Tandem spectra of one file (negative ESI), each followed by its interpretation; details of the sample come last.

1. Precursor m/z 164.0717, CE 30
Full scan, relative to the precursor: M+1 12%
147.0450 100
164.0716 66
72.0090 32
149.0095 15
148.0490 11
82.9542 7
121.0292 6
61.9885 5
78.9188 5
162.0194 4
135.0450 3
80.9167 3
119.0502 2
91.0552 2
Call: Phenylalanine, C9H11NO2, [M-H]-, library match (level 2). SMILES NC(Cc1ccccc1)C(=O)O No standard was run, so an isomer is possible. tR 66 s.
Fragment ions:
  m/z 72.0090 C2H2NO2- (C7H8 lost)
  m/z 91.0552 C7H7- from *Cc1ccccc1
  m/z 119.0502 C8H7O- (CH3NO lost)
  m/z 121.0292 C7H5O2- (C2H5N lost)
  m/z 147.0450 C9H7O2- (NH3 lost)
  m/z 164.0716 precursor

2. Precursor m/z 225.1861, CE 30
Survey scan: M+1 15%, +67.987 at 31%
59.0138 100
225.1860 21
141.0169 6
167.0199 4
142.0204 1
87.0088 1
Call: Composition C14H25O2-; not identified further. Likely class: Fatty Acyls. (p = 0.93). tR 95 s.
Chance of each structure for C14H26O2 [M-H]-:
  7E-Dodecenyl acetate, CCCCC=CCCCCCCOC(C)=O (0.25)
  none of these (0.75)
Fragment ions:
  m/z 59.0138 C2H3O2-
  m/z 225.1860 precursor

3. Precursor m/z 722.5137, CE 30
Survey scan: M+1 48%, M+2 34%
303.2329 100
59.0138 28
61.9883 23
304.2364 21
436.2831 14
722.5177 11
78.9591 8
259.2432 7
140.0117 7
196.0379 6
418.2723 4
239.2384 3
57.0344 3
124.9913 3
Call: Composition C41H73NO7P-; not identified further. Likely class: Glycerophospholipids. (p = 1.00). tR 679 s.
Fragment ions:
  m/z 59.0138 C2H3O2-
  m/z 78.9591 O3P-
  m/z 140.0117 C2H7NO4P-
  m/z 196.0379 C5H11NO5P-
  m/z 259.2432 C19H31-
  m/z 303.2329 C20H31O2-
  m/z 418.2723 C21H41NO5P-
  m/z 436.2831 C21H43NO6P-
  m/z 722.5177 precursor

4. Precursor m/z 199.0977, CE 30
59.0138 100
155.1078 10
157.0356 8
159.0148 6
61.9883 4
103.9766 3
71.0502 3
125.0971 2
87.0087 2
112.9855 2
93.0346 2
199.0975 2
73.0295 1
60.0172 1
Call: Composition C10H15O4-; not identified further. (p = 0.99). tR 728 s.
Fragment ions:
  m/z 59.0138 C2H3O2-
  m/z 155.1078 C9H15O2- (CO2 lost)
  m/z 199.0975 precursor

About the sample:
Source: Homo sapiens
Mass spectrometer: Thermo Q Exactive Orbitrap
Clinical group: treatment-resistant depression
Material: blood serum
Treatment: placebo
Sample metadata: chromatography: Reversed phase; ACQUITY UPLC BEH C18 (50 x 2.1 mm, 1.7 µm); sample source: Blood serum
Data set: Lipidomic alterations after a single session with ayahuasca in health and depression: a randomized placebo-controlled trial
